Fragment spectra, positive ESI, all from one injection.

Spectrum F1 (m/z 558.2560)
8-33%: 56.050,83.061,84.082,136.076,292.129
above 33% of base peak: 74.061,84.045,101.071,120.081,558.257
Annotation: Ion C27H36N5O8+, likely [M+H]+ of C27H35N5O8; structure open. (p = 1.00). Retention 4.7 min.
Peaks:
  558.257 C27H36N5O8+ precursor
  136.076 C8H10NO+
  120.081 C8H10N+
  101.071 C4H9N2O+
  84.082 C5H10N+
  84.045 C4H6NO+
  83.061 C4H7N2+
  74.061 C3H8NO+
  56.050 C3H6N+
Possible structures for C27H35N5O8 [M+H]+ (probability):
  CC(O)C(NC(=O)C(N)Cc1ccccc1)C(=O)NC(CCC(N)=O)C(=O)NC(Cc1ccc(O)cc1)C(=O)O (in silico) 12%
  none of these 88%

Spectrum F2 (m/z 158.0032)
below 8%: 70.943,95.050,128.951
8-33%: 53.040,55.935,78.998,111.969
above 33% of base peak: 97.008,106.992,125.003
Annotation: Not annotated. Retention 3.8 min.

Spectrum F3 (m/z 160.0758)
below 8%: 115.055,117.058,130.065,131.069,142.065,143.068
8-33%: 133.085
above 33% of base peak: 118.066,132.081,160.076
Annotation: Ion C10H10NO+, likely [M+H]+ of C10H9NO; structure open. (p = 0.95). Retention 4.6 min.
Peaks:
  160.076 C10H10NO+ precursor
  142.065 C10H8N+
  132.081 C9H10N+
  130.065 C9H8N+
  118.066 C8H8N+
  115.055 C9H7+
Possible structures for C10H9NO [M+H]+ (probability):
  Indole-3-acetaldehyde, O=CCc1c[nH]c2ccccc12 29%
  none of these 71%

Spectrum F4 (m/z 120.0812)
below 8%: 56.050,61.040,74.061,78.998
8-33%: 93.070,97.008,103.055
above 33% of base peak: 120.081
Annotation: The ion is C8H10N+. (p = 1.00). Retention 3.8 min.
Peaks:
  120.081 C8H10N+ precursor
  103.055 C8H7+
  93.070 C7H9+
  56.050 C3H6N+

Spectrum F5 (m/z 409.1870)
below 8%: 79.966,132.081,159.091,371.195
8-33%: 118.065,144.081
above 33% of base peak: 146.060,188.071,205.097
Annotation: The ion is C22H25N4O4+. Likely class: Indoles and derivatives. (p = 0.99). Retention 4.6 min.
Peaks:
  188.071 C11H10NO2+
  146.060 C9H8NO+
  144.081 C10H10N+
  132.081 C9H10N+
  118.065 C8H8N+

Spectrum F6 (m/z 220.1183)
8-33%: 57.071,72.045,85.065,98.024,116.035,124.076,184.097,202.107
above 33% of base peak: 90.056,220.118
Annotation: pantothenic acid, C9H17NO5, [M+H]+, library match (level 2). SMILES CC(C)(CO)C(O)C(=O)NCCC(=O)O Stereochemistry is not determined. Retention 4.4 min.
Peaks:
  220.118 C9H18NO5+ precursor
  202.107 C9H16NO4+
  184.097 C9H14NO3+
  124.076 C7H10NO+
  116.035 C4H6NO3+ (*C(=O)NCCC(=O)O)
  98.024 C4H4NO2+
  90.056 C3H8NO2+
  85.065 C5H9O+
  72.045 C3H6NO+
  57.071 C4H9+

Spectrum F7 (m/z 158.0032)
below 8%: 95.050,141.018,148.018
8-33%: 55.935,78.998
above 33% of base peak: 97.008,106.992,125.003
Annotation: No confident match or formula. Retention 4.5 min.

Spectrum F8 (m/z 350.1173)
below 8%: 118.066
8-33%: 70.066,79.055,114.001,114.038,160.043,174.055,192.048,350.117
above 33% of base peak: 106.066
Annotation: Neutral formula C16H19N3O4S ([M+H]+); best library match Ampicillin, SMILES C12SC(C)(C)C(C(=O)O)N1C(=O)C2N=C(O)C(N)c1ccccc1. Retention 4.8 min.
Peaks:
  350.117 C16H20N3O4S+ precursor
  192.048 C10H10NOS+
  174.055 C10H8NO2+
  160.043 C6H10NO2S+
  118.066 C8H8N+
  114.038 C5H8NS+
  114.001 C4H4NOS+
  106.066 C7H8N+ (*C(N)c1ccccc1)
  79.055 C6H7+ (*c1ccccc1)
  70.066 C4H8N+

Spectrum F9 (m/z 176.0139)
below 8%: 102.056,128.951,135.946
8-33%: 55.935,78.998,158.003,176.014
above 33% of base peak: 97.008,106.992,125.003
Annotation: No annotation. Retention 4.2 min.

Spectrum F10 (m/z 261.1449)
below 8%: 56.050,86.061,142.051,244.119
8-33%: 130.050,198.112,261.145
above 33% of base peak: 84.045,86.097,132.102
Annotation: Level 2: gamma-Glutamylleucine | C11H20N2O5 | [M+H]+ | CC(C)CC(N=C(O)CCC(N)C(=O)O)C(=O)O A positional isomer or stereoisomer could give the same spectrum. Retention 4.7 min.
Peaks:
  261.145 C11H21N2O5+ precursor
  244.119 C11H18NO5+
  198.112 C10H16NO3+
  142.051 C6H8NO3+
  132.102 C6H14NO2+
  130.050 C5H8NO3+
  86.097 C5H12N+
  86.061 C4H8NO+
  84.045 C4H6NO+
  56.050 C3H6N+

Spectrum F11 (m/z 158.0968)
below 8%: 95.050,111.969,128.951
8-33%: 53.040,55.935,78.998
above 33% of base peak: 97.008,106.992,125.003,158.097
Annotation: Not annotated. Retention 4.1 min.

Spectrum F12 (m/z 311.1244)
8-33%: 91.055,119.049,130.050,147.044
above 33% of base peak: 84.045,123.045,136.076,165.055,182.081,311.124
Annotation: Level 2: Glutamyltyrosine | C14H18N2O6 | [M+H]+ | NC(CCC(=O)NC(Cc1ccc(O)cc1)C(=O)O)C(=O)O. Retention 4.4 min.
Peaks:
  311.124 C14H19N2O6+ precursor
  182.081 C9H12NO3+ (*NC(Cc1ccc(O)cc1)C(=O)O)
  165.055 C9H9O3+ (*C(Cc1ccc(O)cc1)C(=O)O)
  147.044 C9H7O2+
  136.076 C8H10NO+ tyrosine immonium
  130.050 C5H8NO3+ (*C(=O)CCC(N)C(=O)O)
  123.045 C7H7O2+
  119.049 C8H7O+
  91.055 C7H7+ benzyl/tropylium
  84.045 C4H6NO+

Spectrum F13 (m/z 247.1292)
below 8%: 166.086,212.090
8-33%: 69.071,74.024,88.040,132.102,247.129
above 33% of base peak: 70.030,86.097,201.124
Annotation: Ion C10H19N2O5+, likely [M+H]+ of C10H18N2O5; structure open. (p = 0.98). Retention 4.5 min.
Peaks:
  247.129 C10H19N2O5+ precursor
  201.124 C9H17N2O3+
  132.102 C6H14NO2+
  88.040 C3H6NO2+
  86.097 C5H12N+
  74.024 C2H4NO2+
  70.030 C3H4NO+
  69.071 C5H9+
Possible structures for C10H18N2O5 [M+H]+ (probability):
  beta-Aspartylleucine, CC(C)CC(NC(=O)CC(N)C(=O)O)C(=O)O 43%
  Asp-Ile, CCC(C)C(NC(=O)C(N)CC(=O)O)C(=O)O 3%
  none of these 54%

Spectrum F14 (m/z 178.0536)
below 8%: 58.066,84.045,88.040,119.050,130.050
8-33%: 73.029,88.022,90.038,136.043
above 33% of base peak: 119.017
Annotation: Ion C6H12NO3S+, likely [M+H]+ of C6H11NO3S; structure open. (p = 0.99). Retention 4.4 min.
Peaks:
  136.043 C4H10NO2S+
  130.050 C5H8NO3+
  119.017 C4H7O2S+
  90.038 C3H8NS+
  88.040 C3H6NO2+
  88.022 C3H6NS+
  84.045 C4H6NO+
  73.029 C3H5O2+
  58.066 C3H8N+
Possible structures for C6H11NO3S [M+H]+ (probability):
  N-Acetyl-S-methyl-cysteine, CSCC(NC(C)=O)C(=O)O 38%
  none of these 62%

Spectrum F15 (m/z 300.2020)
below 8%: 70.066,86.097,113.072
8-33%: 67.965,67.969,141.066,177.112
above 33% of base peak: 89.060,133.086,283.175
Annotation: [M+NH4]+ of C12H26O7: Hexaethylene glycol, OCCOCCOCCOCCOCCOCCO. (p = 0.91). Retention 4.7 min.
Peaks:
  283.175 C12H27O7+
  133.086 C6H13O3+ (*CCOCCOCCO)
  89.060 C4H9O2+ (*CCOCCO)
Possible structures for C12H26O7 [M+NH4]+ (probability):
  Hexaethylene glycol, OCCOCCOCCOCCOCCOCCO 91%
  none of these 9%

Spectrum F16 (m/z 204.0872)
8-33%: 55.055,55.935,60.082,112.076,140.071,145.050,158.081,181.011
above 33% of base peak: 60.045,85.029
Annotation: The ion is C8H14NO5+. Likely class: Carboxylic acids and derivatives. (p = 0.95). Retention 4.2 min.
Peaks:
  158.081 C7H12NO3+
  145.050 C6H9O4+
  140.071 C7H10NO2+
  112.076 C6H10NO+
  85.029 C4H5O2+
  60.082 C3H10N+
  60.045 C2H6NO+
  55.055 C4H7+
Possible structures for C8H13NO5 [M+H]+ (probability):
  Adipoylglycine, O=C(O)CCCCC(=O)NCC(=O)O 10%
  none of these 90%

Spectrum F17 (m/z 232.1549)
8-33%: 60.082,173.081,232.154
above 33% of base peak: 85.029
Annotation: acylcarnitine; CAR 4:0; C11H21NO4; [M+H]+. Retention 4.4 min.
Peaks:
  232.154 C11H22NO4+ precursor
  173.081 C8H13O4+
  85.029 C4H5O2+
  60.082 C3H10N+

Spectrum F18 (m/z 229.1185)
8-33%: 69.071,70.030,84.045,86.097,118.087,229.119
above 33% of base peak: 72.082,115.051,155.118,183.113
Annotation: Ion C10H17N2O4+, likely [M+H]+ of C10H16N2O4; structure open. (p = 0.81). Retention 4.7 min.
Peaks:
  229.119 C10H17N2O4+ precursor
  183.113 C9H15N2O2+
  155.118 C8H15N2O+
  118.087 C5H12NO2+
  115.051 C4H7N2O2+
  86.097 C5H12N+
  84.045 C4H6NO+
  72.082 C4H10N+
  70.030 C3H4NO+
  69.071 C5H9+

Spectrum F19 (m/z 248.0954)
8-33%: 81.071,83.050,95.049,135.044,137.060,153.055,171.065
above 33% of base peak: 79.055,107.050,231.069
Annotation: The ion is C10H18NO4S+. (p = 0.99). Retention 4.5 min.
Peaks:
  231.069 C10H15O4S+
  171.065 C8H11O4+
  153.055 C8H9O3+
  137.060 C8H9O2+
  135.044 C8H7O2+
  107.050 C7H7O+
  95.049 C6H7O+
  83.050 C5H7O+
  81.071 C6H9+
  79.055 C6H7+

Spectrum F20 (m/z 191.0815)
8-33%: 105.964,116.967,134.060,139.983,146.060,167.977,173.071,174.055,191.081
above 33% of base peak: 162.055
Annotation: The ion is C10H11N2O2+. (p = 1.00). Retention 3.6 min.
Peaks:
  191.081 C10H11N2O2+ precursor
  174.055 C10H8NO2+
  173.071 C10H9N2O+
  162.055 C9H8NO2+
  146.060 C9H8NO+
  134.060 C8H8NO+

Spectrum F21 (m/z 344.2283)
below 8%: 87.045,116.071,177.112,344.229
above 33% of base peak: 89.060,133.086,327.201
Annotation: [M+NH4]+ of C14H30O8: heptaethylene glycol, OCCOCCOCCOCCOCCOCCOCCO. Likely class: Organooxygen compounds. (p = 0.95). Retention 4.8 min.
Peaks:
  344.229 C14H34NO8+ precursor
  177.112 C8H17O4+ (*CCOCCOCCOCCO)
  133.086 C6H13O3+ (*CCOCCOCCO)
  89.060 C4H9O2+ (*CCOCCO)
Possible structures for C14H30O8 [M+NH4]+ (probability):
  heptaethylene glycol, OCCOCCOCCOCCOCCOCCOCCO 95%
  none of these 5%

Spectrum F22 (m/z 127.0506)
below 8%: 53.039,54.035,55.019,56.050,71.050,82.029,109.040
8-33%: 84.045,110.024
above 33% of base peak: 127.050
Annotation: Putatively Thymine (C5H6N2O2, [M+H]+): Cc1cnc(O)nc1O. Retention 4.3 min.
Peaks:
  127.050 C5H7N2O2+ precursor
  110.024 C5H4NO2+
  109.040 C5H5N2O+
  84.045 C4H6NO+
  82.029 C4H4NO+
  56.050 C3H6N+
  54.035 C3H4N+

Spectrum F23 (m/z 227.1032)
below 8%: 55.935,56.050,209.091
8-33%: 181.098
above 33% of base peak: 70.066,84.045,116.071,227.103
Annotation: Putatively PyroGlu-Pro (C10H14N2O4, [M+H]+): O=C1CCC(C(=O)N2CCCC2C(=O)O)N1. Retention 4.4 min.
Peaks:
  227.103 C10H15N2O4+ precursor
  181.098 C9H13N2O2+
  116.071 C5H10NO2+
  84.045 C4H6NO+ (*C1CCC(=O)N1)
  70.066 C4H8N+ pyrrolinium (proline/pyrrolidine immonium)
  56.050 C3H6N+

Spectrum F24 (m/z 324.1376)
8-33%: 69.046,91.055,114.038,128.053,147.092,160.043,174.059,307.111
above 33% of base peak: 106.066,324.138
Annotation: The ion is C15H22N3O3S+. (p = 1.00). Retention 4.6 min.
Peaks:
  324.138 C15H22N3O3S+ precursor
  307.111 C15H19N2O3S+
  174.059 C7H12NO2S+
  160.043 C6H10NO2S+
  147.092 C9H11N2+
  128.053 C6H10NS+
  114.038 C5H8NS+
  106.066 C7H8N+
  91.055 C7H7+
  69.046 C3H5N2+

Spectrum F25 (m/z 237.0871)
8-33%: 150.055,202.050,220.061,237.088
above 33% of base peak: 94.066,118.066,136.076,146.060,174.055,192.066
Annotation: [M+H]+, C11H12N2O4, NC(CC(=O)c1ccccc1NC=O)C(=O)O, Formylkynurenine [level 2]. Retention 4.3 min.
Peaks:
  237.088 C11H13N2O4+ precursor
  220.061 C11H10NO4+
  202.050 C11H8NO3+
  192.066 C10H10NO3+
  174.055 C10H8NO2+
  150.055 C8H8NO2+ (*C(=O)c1ccccc1NC=O)
  146.060 C9H8NO+
  136.076 C8H10NO+
  118.066 C8H8N+
  94.066 C6H8N+

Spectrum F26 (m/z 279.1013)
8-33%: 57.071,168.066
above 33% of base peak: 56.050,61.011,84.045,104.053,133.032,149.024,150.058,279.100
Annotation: Neutral formula C10H18N2O5S ([M+H]+); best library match gamma-Glutamylmethionine, SMILES OC(=O)C(N)CCC(=O)NC(CCSC)C(=O)O. Retention 3.8 min.
Peaks:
  279.100 C10H19N2O5S+ precursor
  168.066 C8H10NO3+
  150.058 C5H12NO2S+ (*NC(CCSC)C(=O)O)
  133.032 C5H9O2S+ (*C(CCSC)C(=O)O)
  104.053 C4H10NS+
  84.045 C4H6NO+
  61.011 C2H5S+
  56.050 C3H6N+

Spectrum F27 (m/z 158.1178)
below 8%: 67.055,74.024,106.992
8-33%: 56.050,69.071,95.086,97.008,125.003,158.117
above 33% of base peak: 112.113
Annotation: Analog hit: 2-amino-3-hydroxynonanoic acid | CCCCCCC(O)C(N)C(=O)O | [M+H-H2O]+ | delta -14.0157 | -CH2. Ion formula C8H16NO2+. Treat the relationship as a lead only. Retention 4.7 min.
Peaks:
  158.117 C8H16NO2+ precursor
  112.113 C7H14N+
  95.086 C7H11+
  74.024 C2H4NO2+
  69.071 C5H9+
  67.055 C5H7+
  56.050 C3H6N+

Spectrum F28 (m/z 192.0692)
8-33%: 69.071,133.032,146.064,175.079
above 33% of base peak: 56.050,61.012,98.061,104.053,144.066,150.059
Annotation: Putatively N-acetyl-dl-methionine (C7H13NO3S, [M+H]+): CSCCC(NC(C)=O)C(=O)O The isomer CCCC(=O)NC(CS)C(=O)O fits about as well. Retention 4.8 min.
Peaks:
  150.059 C5H12NO2S+
  146.064 C6H12NOS+
  144.066 C6H10NO3+
  133.032 C5H9O2S+
  104.053 C4H10NS+
  98.061 C5H8NO+
  61.012 C2H5S+
  56.050 C3H6N+

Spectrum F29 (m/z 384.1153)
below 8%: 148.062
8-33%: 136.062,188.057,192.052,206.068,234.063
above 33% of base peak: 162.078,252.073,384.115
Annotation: Level 2: S-N6-succinyladenosine | C14H17N5O8 | [M+H]+ | O=C(O)CC(Nc1ncnc2c1ncn2C1OC(CO)C(O)C1O)C(=O)O. Retention 4.4 min.
Peaks:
  384.115 C14H18N5O8+ precursor
  234.063 C9H8N5O3+
  206.068 C8H8N5O2+
  188.057 C8H6N5O+
  162.078 C7H8N5+
  148.062 C6H6N5+
  136.062 C5H6N5+ protonated adenine

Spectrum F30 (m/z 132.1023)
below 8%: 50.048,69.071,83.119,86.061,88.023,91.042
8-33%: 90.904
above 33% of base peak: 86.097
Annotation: Ion C6H14NO2+, likely [M+H]+ of C6H13NO2; structure open. Likely class: Carboxylic acids and derivatives. (p = 0.95). Retention 3.9 min.
Peaks:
  86.097 C5H12N+
  86.061 C4H8NO+
  69.071 C5H9+
Possible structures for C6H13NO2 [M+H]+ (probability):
  2-(propylamino)propanoic acid, CCCNC(C)C(=O)O 6%
  Leucine, CC(C)CC(N)C(=O)O 6%
  none of these 88%

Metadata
Species: Mus musculus
MS platform: Q Exactive
Preparation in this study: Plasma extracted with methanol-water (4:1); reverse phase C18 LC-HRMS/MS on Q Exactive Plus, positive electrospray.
Health: healthy
Treatment: antibiotics
Extract: methanol-water (4:1)
Strain: C57Bl/6j
Method: C18 positive, Q Exactive Plus
Material: blood plasma
Project: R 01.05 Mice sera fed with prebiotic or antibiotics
